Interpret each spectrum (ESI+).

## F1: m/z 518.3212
57.0701 52 C4H9+
60.0809 32 C3H10N+
67.0542 15
71.0729 25
71.0854 37 C5H11+
81.0698 13
83.0854 14
85.1009 26
86.0963 223 C5H12N+
95.0853 23 C7H11+
104.1069 999 C5H14NO+
109.1006 12
146.9815 129 C2H5NaO4P+
313.2733 79 C19H37O3+
459.2473 376 C21H41NaO7P+ (C3H9N lost)
518.3210 308 precursor
ID: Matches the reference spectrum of LPC 16:0: C24H50NO7P, ion [M+Na]+. Branching and the place of the chain on the backbone are not determined. Class: lysophosphatidylcholine. Observed at 458 s.

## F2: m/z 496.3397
57.0700 32
60.0809 152 C3H10N+
71.0729 47
71.0855 18
85.1011 12
86.0963 483 C5H12N+
98.9840 28
104.1068 999 C5H14NO+
124.9997 250 C2H6O4P+
184.0731 954 C5H15NO4P+
313.2736 19
478.3282 86 C24H49NO6P+ (H2O lost)
496.3387 349 precursor
ID: Level 3: LPC 16:0 | C24H50NO7P | [M+H]+. Observed at 458 s.

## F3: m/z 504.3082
55.0545 150 C4H7+
60.0809 160 C3H10N+
62.0602 345 C2H8NO+
67.0543 324 C5H7+
69.0698 154 C5H9+
79.0541 220 C6H7+
81.0699 285 C6H9+
86.0963 711 C5H12N+
91.0540 148 C7H7+
93.0696 286 C7H9+
95.0854 296 C7H11+
98.9840 147 H4O4P+
104.1069 999 C5H14NO+
105.0695 143 C8H9+
124.9999 462 C2H6O4P+
184.0735 377 C5H15NO4P+
363.2880 913 C23H39O3+ (C2H8NO4P lost)
486.2966 120 C25H45NO6P+ (H2O lost)
ID: Composition C25H47NO7P+; not identified further. Class: Glycerophospholipids. Observed at 458 s.

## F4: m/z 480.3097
55.0544 144 C4H7+
57.0337 97 C3H5O+
57.0701 91 C4H9+
67.0542 103 C5H7+
69.0698 237 C5H9+
71.0855 40
79.0541 46 C6H7+
81.0698 123 C6H9+
83.0854 169 C6H11+
85.0283 42 C4H5O2+
93.0698 76 C7H9+
95.0854 134 C7H11+
97.1011 94 C7H13+
107.0856 50 C8H11+
109.1012 67 C8H13+
121.1012 59 C9H13+
135.1168 45 C10H15+
339.2886 999 C21H39O3+ (C2H8NO4P lost)
ID: Level 3: LPE 18:1 | C23H46NO7P | [M+H]+. Observed at 459 s.

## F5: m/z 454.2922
57.0336 48 C3H5O+
57.0700 230 C4H9+
62.0601 261 C2H8NO+
67.0542 38
69.0698 46 C5H9+
71.0854 148 C5H11+
81.0698 57 C6H9+
83.0854 43 C6H11+
85.1011 70 C6H13+
95.0854 56 C7H11+
97.1009 24
98.9842 32
155.0100 48 C3H8O5P+
216.0632 30
282.2780 90 C18H36NO+ (C3H9O6P lost)
313.2732 999 C19H37O3+ (C2H8NO4P lost)
393.2379 67 C19H38O6P+ (C2H7NO lost)
436.2822 54 C21H43NO6P+ (H2O lost)
ID: Level 3: LPE 16:0 | C21H44NO7P | [M+H]+. Observed at 460 s.

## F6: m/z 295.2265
53.0388 139 C4H5+
55.0544 242 C4H7+
67.0542 451 C5H7+
69.0698 422 C5H9+
79.0541 342 C6H7+
81.0334 644 C5H5O+
81.0698 450 C6H9+
83.0490 149 C5H7O+
91.0540 170 C7H7+
93.0698 376 C7H9+
95.0490 327 C6H7O+
95.0854 144 C7H11+
105.0698 188 C8H9+ (C10H22O3 lost)
107.0854 225 C8H11+ (C10H20O3 lost)
133.1012 133 C10H13+ (C8H18O3 lost)
151.1116 331 C10H15O+ (C8H16O2 lost)
161.1324 126 C12H17+ (C6H14O3 lost)
277.2157 999 C18H29O2+ (H2O lost)
ID: Composition C18H31O3+; not identified further. Observed at 460 s.

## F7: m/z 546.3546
58.0652 11
60.0809 150 C3H10N+
67.0542 25
71.0729 40
79.0541 15
81.0700 23
86.0963 448 C5H12N+
91.0539 13
93.0697 21
95.0853 15
98.9840 30
104.1068 999 C5H14NO+
124.9997 260 C2H6O4P+
184.0731 853 C5H15NO4P+
258.1095 14
528.3436 77 C28H51NO6P+ (H2O lost)
546.3544 360 precursor
ID: Fragments are those of a lysophosphatidylcholine. Mass fits LPC 20:3, C28H52NO7P, as [M+H]+. Observed at 461 s.

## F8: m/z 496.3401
57.0700 27
60.0809 140 C3H10N+
71.0729 39
71.0854 22
85.1010 10
86.0963 460 C5H12N+
98.9842 21
104.1069 999 C5H14NO+
124.9997 217 C2H6O4P+
184.0732 827 C5H15NO4P+
258.1085 10
313.2750 20
478.3282 81 C24H49NO6P+ (H2O lost)
496.3387 343 precursor
ID: Lipid: LPC 16:0 (C24H50NO7P, [M+H]+). Observed at 461 s.

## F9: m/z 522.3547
60.0809 64 C3H10N+
71.0729 21
86.0963 286 C5H12N+
98.9841 17
104.1067 26
124.9997 193 C2H6O4P+
184.0731 999 C5H15NO4P+
504.3444 13
522.3539 45 precursor
ID: Lipid: LPC 18:1 (C26H52NO7P, [M+H]+). Observed at 462 s.

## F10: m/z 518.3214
57.0701 41 C4H9+
60.0810 31 C3H10N+
71.0730 28
71.0855 36 C5H11+
81.0699 12
85.1009 15
86.0963 199 C5H12N+
95.0854 18 C7H11+
104.1069 999 C5H14NO+
146.9817 111 C2H5NaO4P+
313.2732 65 C19H37O3+
459.2473 373 C21H41NaO7P+ (C3H9N lost)
518.3214 266 precursor
ID: LPC 16:0, C24H50NO7P, [M+Na]+ (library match). Observed at 462 s.

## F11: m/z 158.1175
55.0544 20
56.0497 380 C3H6N+ (C5H10O2 lost)
69.0699 206 C5H9+ (C3H7NO2 lost)
70.0651 92 C4H8N+ (C4H8O2 lost)
83.0855 23
86.0963 395 C5H12N+ (C3H4O2 lost)
102.0548 229 C4H8NO2+ (C4H8 lost)
102.0913 32
112.1120 999 C7H14N+ (CH2O2 lost)
130.1225 77 C7H16NO+ (CO lost)
158.1173 166 precursor
ID: C8H16NO2+; most likely C8H15NO2 as [M+H]+. No structure assigned. Observed at 462 s.
Possible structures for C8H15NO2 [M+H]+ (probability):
2-(ethenylamino)-4-methylpentanoic acid, C=CNC(CC(C)C)C(=O)O 0.13
2-methyl-4-(2-methylpropyl)-1,3-oxazolidin-5-one, CC(C)CC1NC(C)OC1=O 0.04
other 0.83

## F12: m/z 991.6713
56.0498 12
57.0700 21
58.0654 12
60.0809 160 C3H10N+
71.0730 55
71.0855 16
86.0963 479 C5H12N+
98.9841 20
104.1069 999 C5H14NO+
124.9998 235 C2H6O4P+
184.0731 846 C5H15NO4P+
313.2734 16
478.3293 61
496.3389 764 C24H51NO7P+
497.3412 14
510.3546 16
599.4392 12
991.6639 23 precursor
ID: Composition C48H101N2O14P2+; not identified further. Class: Glycerophospholipids. Observed at 462 s.

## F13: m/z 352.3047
57.0701 338 C4H9+
71.0854 282 C5H11+
73.0646 38
83.0853 39
85.1010 256 C6H13+
89.0596 999
107.0699 71 C4H11O3+
133.0856 293
177.1121 81
182.1382 32
185.1899 36
195.1225 289 C8H19O5+ (C10H23N lost)
229.2154 82
274.0909 45
335.2786 684 C18H39O5+ (NH3 lost)
ID: C18H42NO5+; most likely C18H38O5 as [M+NH4]+. No structure assigned. Observed at 463 s.
Possible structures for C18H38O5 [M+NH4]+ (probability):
2-[2-[2-(2-decoxyethoxy)ethoxy]ethoxy]ethanol, CCCCCCCCCCOCCOCCOCCOCCO 0.37
2-[2-[2-[2-(8-methylnonoxy)ethoxy]ethoxy]ethoxy]ethanol, CC(C)CCCCCCCOCCOCCOCCOCCO 0.05
other 0.58

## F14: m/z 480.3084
55.0545 122 C4H7+
57.0337 74 C3H5O+
57.0701 72 C4H9+
67.0543 85 C5H7+
69.0699 218 C5H9+
71.0855 40
79.0540 49 C6H7+
81.0699 125 C6H9+
83.0854 114 C6H11+
93.0700 75 C7H9+
95.0855 111 C7H11+
97.1010 76 C7H13+
107.0857 31
109.1012 65 C8H13+
121.1012 61 C9H13+
135.1170 47 C10H15+
165.0908 75 C10H13O2+
339.2887 999 C21H39O3+ (C2H8NO4P lost)
ID: LPE 18:1, C23H46NO7P, [M+H]+; lysophosphatidylethanolamine by its class-specific fragments. Observed at 463 s.

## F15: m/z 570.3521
60.0809 166 C3H10N+
67.0543 229 C5H7+
79.0541 239 C6H7+
81.0697 154 C6H9+
86.0963 457 C5H12N+
88.0392 639 C3H6NO2+
91.0542 229 C7H7+
93.0698 207 C7H9+
95.0854 117 C7H11+
98.9841 334 H4O4P+
104.1069 999 C5H14NO+
105.0699 153 C8H9+
106.0498 311 C3H8NO3+
124.9997 238 C2H6O4P+
131.0854 130 C10H11+
184.0732 873 C5H15NO4P+
385.2729 400 C25H37O3+ (C5H16NO4P lost)
570.3547 315 precursor
ID: [M+H]+ of LPC 22:5, C30H52NO7P (rule-based lipid annotation). Observed at 463 s.

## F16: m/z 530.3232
55.0544 113 C4H7+
57.0336 61 C3H5O+
67.0542 263 C5H7+
69.0699 67 C5H9+
79.0542 169 C6H7+
81.0697 218 C6H9+
86.0964 47
89.0596 57
91.0541 184 C7H7+
93.0698 171 C7H9+
95.0853 135 C7H11+
104.1068 69
105.0698 103 C8H9+
107.0853 38
119.0855 70 C9H11+
121.1010 61 C9H13+
133.1009 53 C10H13+
389.3040 999 C25H41O3+ (C2H8NO4P lost)
ID: Lipid: LPE 22:4 (C27H48NO7P, [M+H]+). Observed at 464 s.

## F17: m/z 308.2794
57.0700 383 C4H9+
71.0854 332 C5H11+
85.1010 279 C6H13+
89.0596 999
91.0562 19
99.1168 22
106.1141 18
107.0701 51 C4H11O3+
124.8560 25
133.0858 256
141.1636 21
151.0963 643 C6H15O4+ (C10H23N lost)
229.2156 33
291.2206 25
291.2525 393 C16H35O4+ (NH3 lost)
ID: C16H38NO4+; most likely C16H34O4 as [M+NH4]+. No structure assigned. Observed at 464 s.
Possible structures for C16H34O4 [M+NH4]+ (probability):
2-[2-(2-decoxyethoxy)ethoxy]ethanol, CCCCCCCCCCOCCOCCOCCO 0.49
2-[2-[2-(8-methylnonoxy)ethoxy]ethoxy]ethanol, CC(C)CCCCCCCOCCOCCOCCO 0.14
2-[2-[2-(3-methylnonoxy)ethoxy]ethoxy]ethanol, CCCCCCC(C)CCOCCOCCOCCO 0.06
2-[2-[2-(7-methylnonoxy)ethoxy]ethoxy]ethanol, CCC(C)CCCCCCOCCOCCOCCO 0.04
other 0.27

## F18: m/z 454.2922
57.0337 36
57.0701 219 C4H9+
62.0602 312 C2H8NO+
67.0542 42 C5H7+
69.0698 31
71.0854 144 C5H11+
81.0697 56 C6H9+
83.0852 32
85.1009 100 C6H13+
95.0854 101 C7H11+
98.9840 59 H4O4P+
109.1009 37
155.0096 61 C3H8O5P+
282.2788 105 C18H36NO+ (C3H9O6P lost)
313.2730 999 C19H37O3+ (C2H8NO4P lost)
393.2384 58 C19H38O6P+ (C2H7NO lost)
436.2809 55 C21H43NO6P+ (H2O lost)
454.2940 35 precursor
ID: Fragments are those of a lysophosphatidylethanolamine. Mass fits LPE 16:0, C21H44NO7P, as [M+H]+. Observed at 464 s.

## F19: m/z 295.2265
53.0389 141 C4H5+
55.0544 182 C4H7+
67.0542 373 C5H7+
69.0698 319 C5H9+
79.0541 268 C6H7+
81.0334 460 C5H5O+
81.0697 357 C6H9+
83.0491 114 C5H7O+
91.0541 183 C7H7+
93.0699 308 C7H9+
95.0490 273 C6H7O+
95.0854 143 C7H11+
105.0698 145 C8H9+ (C10H22O3 lost)
107.0854 242 C8H11+ (C10H20O3 lost)
133.1011 134 C10H13+ (C8H18O3 lost)
151.1116 241 C10H15O+ (C8H16O2 lost)
161.1324 130 C12H17+ (C6H14O3 lost)
277.2157 999 C18H29O2+ (H2O lost)
ID: Composition C18H31O3+; not identified further. Observed at 464 s.

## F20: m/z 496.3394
57.0701 31
60.0809 136 C3H10N+
71.0729 34
71.0856 18
85.1007 12
86.0963 468 C5H12N+
95.0853 12
98.9841 28
104.1069 999 C5H14NO+
124.9997 233 C2H6O4P+
184.0731 878 C5H15NO4P+
313.2737 16
478.3288 94 C24H49NO6P+ (H2O lost)
496.3389 366 precursor
ID: Fragments are those of a lysophosphatidylcholine. Mass fits LPC 16:0, C24H50NO7P, as [M+H]+. Observed at 465 s.

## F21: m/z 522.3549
55.0545 10
60.0809 91 C3H10N+
69.0698 13
71.0728 29
86.0963 365 C5H12N+
98.9841 29
104.1068 339 C5H14NO+
124.9997 215 C2H6O4P+
184.0731 999 C5H15NO4P+
504.3435 32
522.3542 148 precursor
ID: Level 3: LPC 18:1 | C26H52NO7P | [M+H]+. Observed at 465 s.

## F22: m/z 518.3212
55.0544 10
57.0700 51 C4H9+
60.0809 33 C3H10N+
67.0541 11
69.0698 14
71.0729 27
71.0854 31 C5H11+
81.0696 17
83.0854 12
85.1010 25
86.0963 188 C5H12N+
95.0854 20 C7H11+
104.1069 999 C5H14NO+
146.9815 121 C2H5NaO4P+
313.2727 62 C19H37O3+
459.2472 354 C21H41NaO7P+ (C3H9N lost)
518.3220 258 precursor
ID: Lipid LPC 16:0 (C24H50NO7P, [M+Na]+), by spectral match. Branching and the place of the chain on the backbone are not determined. Observed at 466 s.

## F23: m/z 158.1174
55.0545 16
56.0497 452 C3H6N+ (C5H10O2 lost)
57.0700 14
69.0699 222 C5H9+ (C3H7NO2 lost)
70.0651 89 C4H8N+ (C4H8O2 lost)
83.0854 24
86.0963 424 C5H12N+ (C3H4O2 lost)
95.0856 13
102.0548 226 C4H8NO2+ (C4H8 lost)
102.0913 38
112.1120 999 C7H14N+ (CH2O2 lost)
130.1225 76 C7H16NO+ (CO lost)
158.1173 155 precursor
ID: C8H16NO2+; most likely C8H15NO2 as [M+H]+. No structure assigned. Class: Carboxylic acids and derivatives. Observed at 466 s.
Possible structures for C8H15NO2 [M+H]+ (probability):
2-(ethenylamino)-4-methylpentanoic acid, C=CNC(CC(C)C)C(=O)O 0.13
2-methyl-4-(2-methylpropyl)-1,3-oxazolidin-5-one, CC(C)CC1NC(C)OC1=O 0.04
other 0.83

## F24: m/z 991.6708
57.0700 30
60.0809 143 C3H10N+
71.0728 63
86.0963 589 C5H12N+
101.9266 16
104.1069 999 C5H14NO+
122.1159 15
124.9997 258 C2H6O4P+
145.9665 15
184.0732 819 C5H15NO4P+
478.3276 72 C24H49NO6P+
496.3390 854 C24H51NO7P+
665.9086 16
991.6639 21 precursor
ID: Composition C48H101N2O14P2+; not identified further. Observed at 466 s.

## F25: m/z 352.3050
57.0701 326 C4H9+
69.0700 25
71.0855 259 C5H11+
73.0648 27
82.0583 27
83.0853 32
84.0395 28
85.1010 280 C6H13+
89.0596 999
133.0859 327
151.0964 27
177.1118 116
185.1896 31
195.1227 328 C8H19O5+ (C10H23N lost)
197.8738 30
229.2155 66
333.9662 34
335.2783 700 C18H39O5+ (NH3 lost)
ID: C18H42NO5+; most likely C18H38O5 as [M+NH4]+. No structure assigned. Observed at 466 s.
Possible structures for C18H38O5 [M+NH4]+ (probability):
2-[2-[2-(2-decoxyethoxy)ethoxy]ethoxy]ethanol, CCCCCCCCCCOCCOCCOCCOCCO 0.37
2-[2-[2-[2-(8-methylnonoxy)ethoxy]ethoxy]ethoxy]ethanol, CC(C)CCCCCCCOCCOCCOCCOCCO 0.05
other 0.58

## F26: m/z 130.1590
57.0701 62 C4H9+ (C4H11N lost)
74.0236 35
74.0963 74 C4H12N+ (C4H8 lost)
77.9987 79
78.0893 5
84.0442 8
84.0808 33
85.0645 6
86.0064 15
86.0963 22 C5H12N+ (C3H8 lost)
87.0039 370
88.1120 489 C5H14N+ (C3H6 lost)
96.0091 19
102.0923 5
111.9687 6
113.9635 80
130.1589 999 precursor
ID: Composition C8H20N+; not identified further. Class: Organonitrogen compounds. Observed at 467 s.

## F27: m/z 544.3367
55.0545 32
57.0337 11
60.0809 35
67.0543 20
69.0699 37
71.0729 31
81.0697 23 C6H9+
83.0854 34 C6H11+
86.0963 218 C5H12N+
95.0853 38 C7H11+
97.1009 18 C7H13+
104.1069 999 C5H14NO+
124.9998 12
146.9816 136 C2H5NaO4P+
184.0730 41
339.2879 40
485.2634 349 C23H43NaO7P+ (C3H9N lost)
544.3366 280 precursor
ID: [M+Na]+ of LPC 18:1, C26H52NO7P; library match, given at the level the spectrum supports. Compound class: lysophosphatidylcholine. Observed at 467 s.

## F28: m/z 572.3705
60.0810 84 C3H10N+
67.0543 12
71.0730 32
81.0697 11
86.0964 352 C5H12N+
91.0542 12
98.9842 31
104.1069 245 C5H14NO+
124.9998 224 C2H6O4P+
184.0733 999 C5H15NO4P+
387.2882 27
554.3603 20
572.3702 91 precursor
ID: Fragments are those of a lysophosphatidylcholine. Mass fits LPC 22:4, C30H54NO7P, as [M+H]+. Observed at 468 s.

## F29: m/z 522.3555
55.0544 20
60.0809 165 C3H10N+
67.0543 11
69.0698 22
71.0729 56
81.0697 13
83.0854 16
86.0963 513 C5H12N+
95.0856 11
97.1012 11
98.9840 26
104.1069 999 C5H14NO+
124.9997 265 C2H6O4P+
184.0732 891 C5H15NO4P+
339.2885 13
504.3441 71 C26H51NO6P+ (H2O lost)
522.3543 297 precursor
ID: lysophosphatidylcholine; LPC 18:1; C26H52NO7P; [M+H]+. Observed at 469 s.

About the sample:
Organism or sample type: Mus musculus
Mass spectrometer: Q Exactive
Study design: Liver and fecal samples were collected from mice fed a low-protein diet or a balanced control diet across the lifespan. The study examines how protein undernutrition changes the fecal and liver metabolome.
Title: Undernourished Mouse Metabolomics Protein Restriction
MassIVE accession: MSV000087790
